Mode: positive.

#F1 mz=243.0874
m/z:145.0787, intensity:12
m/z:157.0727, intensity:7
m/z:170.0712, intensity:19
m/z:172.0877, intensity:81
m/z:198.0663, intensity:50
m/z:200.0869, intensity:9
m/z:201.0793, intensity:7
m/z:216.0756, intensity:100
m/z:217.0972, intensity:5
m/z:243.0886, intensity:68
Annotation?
[M+H]+ of lumichrome (C12H10N4O2); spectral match. c1(O)nc(O)nc2nc3cc(C)c(C)cc3nc12. (Pteridines and derivatives). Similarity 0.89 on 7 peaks. RT = 3.3 min.
Peaks:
243.0886 C12H11N4O2+ (precursor)
216.0756 C11H10N3O2+ loss of HCN
198.0663 C11H8N3O+ loss of CH3NO
172.0877 C10H10N3+ loss of C2HNO2
170.0712 C10H8N3+ loss of C2H3NO2

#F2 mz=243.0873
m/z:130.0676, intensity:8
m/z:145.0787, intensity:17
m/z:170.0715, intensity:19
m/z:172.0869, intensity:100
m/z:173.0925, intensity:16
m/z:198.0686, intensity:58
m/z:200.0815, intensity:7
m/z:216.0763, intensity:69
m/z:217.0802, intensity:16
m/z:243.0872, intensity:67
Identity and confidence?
Level 2: lumichrome | C12H10N4O2 | [M+H]+ | Cc1cc2nc3nc(O)nc(O)c3nc2cc1C. Class: Pteridines and derivatives. RT = 3.3 min.
Peaks:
243.0872 C12H11N4O2+ (precursor)
216.0763 C11H10N3O2+ loss of HCN
200.0815 C11H10N3O+ loss of HNCO
172.0869 C10H10N3+ loss of C2HNO2
170.0715 C10H8N3+ loss of C2H3NO2

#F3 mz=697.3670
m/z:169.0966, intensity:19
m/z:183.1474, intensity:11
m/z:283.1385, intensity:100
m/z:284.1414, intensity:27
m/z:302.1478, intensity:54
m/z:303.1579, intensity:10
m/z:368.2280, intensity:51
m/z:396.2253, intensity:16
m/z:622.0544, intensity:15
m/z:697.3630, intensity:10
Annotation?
Ion C34H49N8O8+, likely [M+H]+ of C34H48N8O8; structure open. Likely class: Polypeptides. RT = 3.4 min.
Possible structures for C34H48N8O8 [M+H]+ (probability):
CCC(C)C(NC(=O)C(CC(N)=O)NC(=O)C(C)NC(=O)C1CCCN1)C(=O)N1CCCC1C(=O)NC(Cc1c[nH]c2ccccc12)C(=O)O (in silico), p=0.17
other, p=0.83
Peaks:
697.3630 C34H49N8O8+ (precursor)
396.2253 C18H30N5O5+
302.1478 C11H20N5O5+
169.0966 C8H13N2O2+

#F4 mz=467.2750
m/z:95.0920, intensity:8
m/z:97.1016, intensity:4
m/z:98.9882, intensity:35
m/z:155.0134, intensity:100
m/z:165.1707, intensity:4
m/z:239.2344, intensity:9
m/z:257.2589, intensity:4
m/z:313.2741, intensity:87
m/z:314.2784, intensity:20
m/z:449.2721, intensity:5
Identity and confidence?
The ion is C22H44O8P+. Likely class: Glycerophospholipids. RT = 6.1 min.
Peaks:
313.2741 C19H37O3+
97.1016 C7H13+

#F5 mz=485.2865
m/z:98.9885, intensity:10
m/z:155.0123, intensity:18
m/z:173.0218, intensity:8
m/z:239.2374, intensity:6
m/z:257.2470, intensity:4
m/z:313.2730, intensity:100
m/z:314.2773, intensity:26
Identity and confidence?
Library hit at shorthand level: LPG 16:0 | C22H45O9P | [M+H]+. Branching and the place of the chain on the backbone are not determined. RT = 6.1 min.
Peaks:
313.2730 C19H37O3+
257.2470 C16H33O2+
239.2374 C16H31O+
173.0218 C3H10O6P+

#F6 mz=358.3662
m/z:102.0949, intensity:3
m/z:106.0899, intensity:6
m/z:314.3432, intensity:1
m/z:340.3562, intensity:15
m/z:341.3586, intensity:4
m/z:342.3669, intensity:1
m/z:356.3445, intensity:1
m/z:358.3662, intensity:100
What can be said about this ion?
The ion is C22H48NO2+. RT = 6.7 min.
Peaks:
358.3662 C22H48NO2+ (precursor)
340.3562 C22H46NO+ loss of H2O
314.3432 C20H44NO+ loss of C2H4O

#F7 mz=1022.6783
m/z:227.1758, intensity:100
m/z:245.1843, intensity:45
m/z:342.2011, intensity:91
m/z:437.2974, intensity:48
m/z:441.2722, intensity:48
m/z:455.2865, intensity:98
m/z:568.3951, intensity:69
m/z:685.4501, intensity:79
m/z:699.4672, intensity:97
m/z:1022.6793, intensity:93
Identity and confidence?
[M+H]+ of C52H91N7O13: Surfactin B, CC(C)CCCCCCCCC1CC(=O)NC(CCC(=O)O)C(=O)NC(CC(C)C)C(=O)NC(CC(C)C)C(=O)NC(C(C)C)C(=O)NC(CC(=O)O)C(=O)NC(CC(C)C)C(=O)NC(CC(C)C)C(=O)O1, or an isomer much like it. Likely class: Peptidomimetics. RT = 7.6 min.
Possible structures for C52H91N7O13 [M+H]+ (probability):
Surfactin B, CC(C)CCCCCCCCC1CC(=O)NC(CCC(=O)O)C(=O)NC(CC(C)C)C(=O)NC(CC(C)C)C(=O)NC(C(C)C)C(=O)NC(CC(=O)O)C(=O)NC(CC(C)C)C(=O)NC(CC(C)C)C(=O)O1, p=0.09
CCC(C)C1NC(=O)C(CC(C)C)NC(=O)C(CC(=O)O)NC(=O)C(C(C)C)NC(=O)C(CC(C)C)NC(=O)C(CC(C)C)NC(=O)C(CCC(=O)O)NC(=O)CC(CCCCCCCCC(C)C)OC1=O, p=0.07
CCC(C)CCCCCCCC1CC(=O)NC(CCC(=O)O)C(=O)NC(CC(C)C)C(=O)NC(CC(C)C)C(=O)NC(C(C)C)C(=O)NC(CC(=O)O)C(=O)NC(CC(C)C)C(=O)NC(CC(C)C)C(=O)O1, p=0.05
other, p=0.79
Peaks:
1022.6793 C52H92N7O13+ (precursor)
227.1758 C12H23N2O2+

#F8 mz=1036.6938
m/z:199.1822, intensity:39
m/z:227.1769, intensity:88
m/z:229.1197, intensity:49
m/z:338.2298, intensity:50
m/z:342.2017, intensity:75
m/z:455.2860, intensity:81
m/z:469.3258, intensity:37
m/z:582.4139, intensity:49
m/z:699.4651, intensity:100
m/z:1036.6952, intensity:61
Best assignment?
Ion C53H94N7O13+, likely [M+H]+ of C53H93N7O13; structure open. Likely class: Peptidomimetics. RT = 7.8 min.
Peaks:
1036.6952 C53H94N7O13+ (precursor)
227.1769 C12H23N2O2+
199.1822 C11H23N2O+

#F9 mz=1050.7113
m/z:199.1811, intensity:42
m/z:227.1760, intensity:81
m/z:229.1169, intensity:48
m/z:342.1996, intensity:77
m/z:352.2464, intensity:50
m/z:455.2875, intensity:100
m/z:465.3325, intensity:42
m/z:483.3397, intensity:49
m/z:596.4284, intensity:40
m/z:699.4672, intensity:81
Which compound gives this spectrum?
Ion C54H96N7O13+, likely [M+H]+ of C54H95N7O13; structure open. RT = 7.9 min.
Peaks:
227.1760 C12H23N2O2+
199.1811 C11H23N2O+

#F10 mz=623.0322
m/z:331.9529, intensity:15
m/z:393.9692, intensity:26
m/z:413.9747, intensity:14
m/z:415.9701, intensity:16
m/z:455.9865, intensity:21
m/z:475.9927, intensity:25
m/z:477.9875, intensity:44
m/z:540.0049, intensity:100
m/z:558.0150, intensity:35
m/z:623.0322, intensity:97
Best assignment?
Unknown. RT = 8.7 min

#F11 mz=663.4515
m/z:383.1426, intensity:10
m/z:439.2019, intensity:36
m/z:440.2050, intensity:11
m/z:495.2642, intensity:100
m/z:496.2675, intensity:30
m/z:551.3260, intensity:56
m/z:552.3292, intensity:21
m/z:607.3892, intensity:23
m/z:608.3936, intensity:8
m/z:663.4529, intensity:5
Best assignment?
Level 2: Tris(2,4-di-tert-butylphenyl)phosphate | C42H63O4P | [M+H]+ | CC(C)(C)c1ccc(OP(=O)(Oc2ccc(C(C)(C)C)cc2C(C)(C)C)Oc2ccc(C(C)(C)C)cc2C(C)(C)C)c(C(C)(C)C)c1. Class: Organic phosphoric acids and derivatives. RT = 10.2 min.
Peaks:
663.4529 C42H64O4P+ (precursor)
607.3892 C38H56O4P+ loss of C4H8
551.3260 C34H48O4P+
495.2642 C30H40O4P+
439.2019 C26H32O4P+
383.1426 C22H24O4P+

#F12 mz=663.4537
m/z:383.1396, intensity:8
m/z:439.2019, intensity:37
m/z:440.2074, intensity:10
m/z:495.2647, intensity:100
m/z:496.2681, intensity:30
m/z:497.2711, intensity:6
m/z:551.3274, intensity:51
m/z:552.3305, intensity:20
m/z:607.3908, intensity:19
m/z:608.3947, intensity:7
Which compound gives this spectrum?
Neutral formula C42H63O4P ([M+H]+); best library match Tris(2,4-di-tert-butylphenyl)phosphate, SMILES c1(C(C)(C)C)cc(C(C)(C)C)ccc1OP(=O)(Oc1ccc(C(C)(C)C)cc1C(C)(C)C)Oc1ccc(C(C)(C)C)cc1C(C)(C)C. Belongs to Organic acids and derivatives > Organic phosphoric acids and derivatives. RT = 10.3 min.
Peaks:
607.3908 C38H56O4P+ loss of C4H8
551.3274 C34H48O4P+
495.2647 C30H40O4P+
439.2019 C26H32O4P+
383.1396 C22H24O4P+

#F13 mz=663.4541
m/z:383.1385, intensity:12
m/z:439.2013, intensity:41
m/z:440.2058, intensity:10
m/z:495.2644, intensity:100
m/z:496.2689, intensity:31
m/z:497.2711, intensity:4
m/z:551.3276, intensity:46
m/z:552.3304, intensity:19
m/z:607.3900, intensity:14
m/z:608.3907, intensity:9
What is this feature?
[M+H]+, C42H63O4P, P(=O)(Oc1ccc(C(C)(C)C)cc1C(C)(C)C)(Oc1ccc(C(C)(C)C)cc1C(C)(C)C)Oc1ccc(C(C)(C)C)cc1C(C)(C)C, Tris(2,4-di-tert-butylphenyl)phosphate [level 2]. RT = 10.3 min.
Peaks:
607.3900 C38H56O4P+ loss of C4H8
551.3276 C34H48O4P+
495.2644 C30H40O4P+
439.2013 C26H32O4P+
383.1385 C22H24O4P+

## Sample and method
Sample origin: Bacillus subtilis
Instrument: maXis
This injection: strain: EA-CB0015; genotype: morphotype ML
Title: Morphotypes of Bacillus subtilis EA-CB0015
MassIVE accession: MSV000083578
